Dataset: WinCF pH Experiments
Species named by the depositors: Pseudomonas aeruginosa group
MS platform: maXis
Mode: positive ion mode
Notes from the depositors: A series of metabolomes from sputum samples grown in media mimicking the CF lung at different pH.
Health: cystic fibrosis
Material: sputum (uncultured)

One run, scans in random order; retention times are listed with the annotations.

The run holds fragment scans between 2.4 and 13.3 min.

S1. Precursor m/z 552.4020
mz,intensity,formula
85.0967,72,
104.1078,152,C5H14NO+
111.0779,77,
119.0798,71,
124.9999,86,C2H6O4P+
126.0532,70,
127.1536,62,
133.0644,65,C9H9O+
133.0805,70,
184.0739,999,
185.0764,68,
186.0812,62,
205.0766,71,
216.1272,66,
221.1325,65,C17H17+
250.1091,70,
261.0885,64,C11H18O5P+
264.2733,85,
267.1944,66,C16H27O3+
271.1307,67,C10H24O6P+
272.2775,79,
276.1320,75,
281.0490,66,
285.2220,122,C20H29O+
302.2041,64,
308.1421,74,
424.4172,71,C27H54NO2+
552.4031,92,C28H59NO7P+ (precursor)
S2. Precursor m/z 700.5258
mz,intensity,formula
82.0745,105,
95.0838,214,
103.0251,122,
105.0711,121,
107.0815,104,
109.0985,206,
111.1135,151,
121.1013,97,C9H13+
123.0869,99,
127.0729,99,
135.1190,209,
147.1228,113,
165.1789,101,
179.1830,107,
184.0748,214,
184.0949,113,
279.2671,196,C19H35O+
298.0167,96,
306.2845,135,
307.2843,116,
314.2742,137,
337.2749,999,C21H37O3+
338.2762,245,
339.2869,310,C21H39O3+
364.2608,316,
365.2693,96,C22H37O4+
559.5079,108,C37H67O3+
561.5256,108,C37H69O3+
S3. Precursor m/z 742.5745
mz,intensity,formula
51.0337,49,
72.0950,67,
86.0972,59,C5H12N+
95.0856,52,C7H11+
105.0632,54,
121.1017,59,C9H13+
131.0865,58,
133.0878,58,
143.0101,53,C2H8O5P+
147.0051,62,CH8O6P+
163.1647,54,
164.0164,68,
166.0594,53,
184.0743,999,
185.0763,145,
196.0635,59,
205.2054,51,
227.2136,49,
265.2427,58,
285.2813,51,
311.1232,58,C12H24O7P+
331.1113,57,
361.2701,96,
480.3486,50,
537.5110,66,
683.4881,50,
739.4974,54,
742.5754,167,C42H81NO7P+ (precursor)
S4. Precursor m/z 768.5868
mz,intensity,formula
78.0987,65,
80.9885,85,
124.9989,75,C2H6O4P+
184.0740,999,
185.0763,191,
186.0838,75,
187.1700,41,C11H23O2+
201.0175,68,
330.2787,62,C22H36NO+
332.2867,54,
334.3081,54,C22H40NO+
337.2695,39,
341.3154,60,
378.2810,63,C26H36NO+
509.3874,48,
526.3412,40,
577.5295,40,
589.5629,39,
599.4891,57,
607.4879,40,
625.4476,47,
625.5321,36,
627.5223,107,
628.5784,41,C38H79NO3P+
764.4924,39,
764.5639,43,
766.5879,52,
768.5774,145,
S5. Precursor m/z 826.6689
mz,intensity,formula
124.9987,34,
149.0971,32,
184.0741,999,
185.0776,143,
264.2680,46,C18H34N+
270.3134,30,
275.0896,30,
290.0935,34,
500.4641,30,
769.8789,30,
824.6484,56,
826.6723,113,C48H93NO7P+ (precursor)
S6. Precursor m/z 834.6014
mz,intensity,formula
107.0898,31,
125.0018,32,
127.0529,33,
147.1229,35,
184.0741,999,
185.0756,156,
185.1200,31,
207.2059,32,
227.1981,45,
284.0028,36,
332.1930,30,
340.0318,34,
356.1862,30,
361.2761,103,C26H35N+•
390.2949,32,
537.2103,33,
563.3751,39,
647.5065,31,
648.5018,43,
651.5399,43,
651.6171,30,
689.6320,41,
831.5741,37,
831.6203,44,
831.7166,35,
832.5948,38,
834.6009,155,
S7. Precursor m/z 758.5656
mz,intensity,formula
84.0384,79,
118.0821,59,
149.0438,109,C5H9O5+
161.0639,57,
184.0739,999,
185.0778,131,
225.0433,59,
225.0803,148,
243.0876,119,
256.1364,85,
266.1335,55,
281.0571,59,C13H14O5P+
301.0552,56,
313.2760,56,
320.1490,224,C17H22NO5+
337.2856,66,C18H42O3P+
339.2873,89,C21H39O3+
355.0656,70,
402.1537,70,
408.2840,56,
429.0791,94,
460.9732,62,
502.3161,65,
507.1302,75,
630.4307,55,
717.4774,67,
756.5382,810,
756.6777,60,
S8. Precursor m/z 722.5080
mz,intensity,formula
69.9689,70,
95.0807,77,
120.9680,92,C2H2O4P+
124.0814,74,
129.0504,80,
147.0651,72,C6H11O4+
155.0139,72,
173.1362,78,
175.1430,71,
184.0742,999,
250.1439,70,C14H20NO3+
255.2249,72,
279.2703,131,
303.2870,74,
304.2293,77,
337.2743,395,C21H37O3+
339.2918,72,
361.2743,207,C23H37O3+
363.2949,71,
364.2697,99,
390.2766,71,
484.2765,71,C23H44NNaO6P+
492.6854,87,
578.5388,72,
585.5120,91,
666.5166,108,C37H74NNaO5P+ (C2O2 lost)
679.4627,85,C37H69NaO7P+ (C2H5N lost)
679.5084,88,
S9. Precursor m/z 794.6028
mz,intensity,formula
109.0965,128,
111.1135,92,
120.9679,122,C2H2O4P+
123.1156,96,
124.9997,102,C2H6O4P+
136.0806,100,
139.0228,110,
161.0812,90,C7H13O4+
171.1383,106,C10H19O2+
175.0981,114,C11H13NO+•
184.0741,999,
185.0737,227,
185.1334,92,C14H17+
215.1639,112,C12H23O3+
226.1504,104,
325.0973,110,C19H18O3P+
335.2646,152,
341.3157,114,
440.2800,118,
508.3833,100,
605.5432,142,
606.5449,155,C38H72NO4+
653.5490,185,
655.5573,94,
756.5388,114,
790.4092,96,
790.5908,120,
794.5945,187,
S10. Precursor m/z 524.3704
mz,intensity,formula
102.9304,50,
104.1077,96,C5H14NO+
105.1099,36,
119.0662,44,
125.0014,122,
129.0775,33,
141.9207,35,
145.1213,35,
156.0725,35,
173.0196,79,C3H10O6P+
184.0743,999,
185.0800,46,
258.1118,53,
283.2229,41,
311.2417,33,
339.2896,40,C21H39O3+
341.3059,246,C21H41O3+
343.3167,42,
354.3062,49,
355.3121,33,
370.2406,33,
395.3654,35,
421.2645,34,
454.1183,35,
460.3240,36,
522.3506,40,
522.4773,36,
524.3716,120,C26H55NO7P+ (precursor)
S11. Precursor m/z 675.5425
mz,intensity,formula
57.9551,54,
95.0835,63,
111.1158,50,C8H15+
122.1054,52,
143.0812,74,C6H11N2O2+
145.0999,65,
148.0963,62,C6H14NO3+
160.8519,63,
175.9885,50,
184.0748,999,
185.0747,49,
260.1615,63,
274.1738,49,
311.2581,60,C19H35O3+
312.2687,118,C22H34N+
313.2968,75,
320.1526,52,
370.4321,54,
433.4254,50,
467.2379,52,
495.2681,215,
497.4402,54,
551.3292,291,
578.5200,50,
607.3934,247,
608.3915,68,
663.4562,157,
675.5450,56,C37H76N2O6P+ (precursor)
S12. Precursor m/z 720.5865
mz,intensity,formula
77.9777,55,
124.9976,64,
129.0526,65,
161.1393,66,
164.0091,54,
165.1764,56,
171.1046,56,
180.8419,57,
181.0612,54,C6H14O4P+
184.0740,999,
185.0755,108,
186.0814,56,
216.1390,62,C14H18NO+
244.1719,84,
251.0911,52,
286.1845,62,
288.1753,55,
337.2773,68,
361.2766,127,
363.8236,53,
364.2620,58,
370.2941,63,C21H40NO4+
436.3392,59,
439.2300,65,
497.2874,86,
577.5219,56,C37H69O4+
604.5330,54,
717.5430,82,

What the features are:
S1 (552.4020): lysophosphatidylcholine; LPC 20:0; C28H58NO7P; [M+H]+. RT = 8.2 min
S2 (700.5258): Composition C39H75NO7P+; not identified further. Class: Glycerophospholipids. (p = 0.98). RT = 12.5 min
S3 (742.5745): Lipid: PC O-34:3 (C42H80NO7P, [M+H]+). Sum composition; the individual chains are not resolved. RT = 12.4 min
S4 (768.5868): ether phosphatidylcholine; PC O-36:4; C44H82NO7P; [M+H]+. RT = 12.1 min
S5 (826.6689): Level 3: PC O-40:3 | C48H92NO7P | [M+H]+. Only the total of carbons and double bonds is known. RT = 8.2 min
S6 (834.6014): [M+H]+ of PC 40:6, C48H84NO8P (rule-based lipid annotation). Only the total of carbons and double bonds is known. RT = 10.1 min
S7 (758.5656): Level 3: PC 34:2 | C42H80NO8P | [M+H]+. Only the total of carbons and double bonds is known. RT = 11.8 min
S8 (722.5080): Composition C39H74NNaO7P+; not identified further. Class: Glycerophospholipids. Another ion of the same compound would help confirm this. RT = 11.9 min
S9 (794.6028): ether phosphatidylcholine; PC O-38:5; C46H84NO7P; [M+H]+. RT = 11.6 min
S10 (524.3704): lysophosphatidylcholine; LPC 18:0; C26H54NO7P; [M+H]+. RT = 7.1 min
S11 (675.5425): [M+H]+ of SM 32:1;O2, C37H75N2O6P (rule-based lipid annotation). Sum composition; the individual chains are not resolved. RT = 10.7 min
S12 (720.5865): [M+H]+ of PC O-32:0, C40H82NO7P (rule-based lipid annotation). Only the total of carbons and double bonds is known. RT = 11.5 min
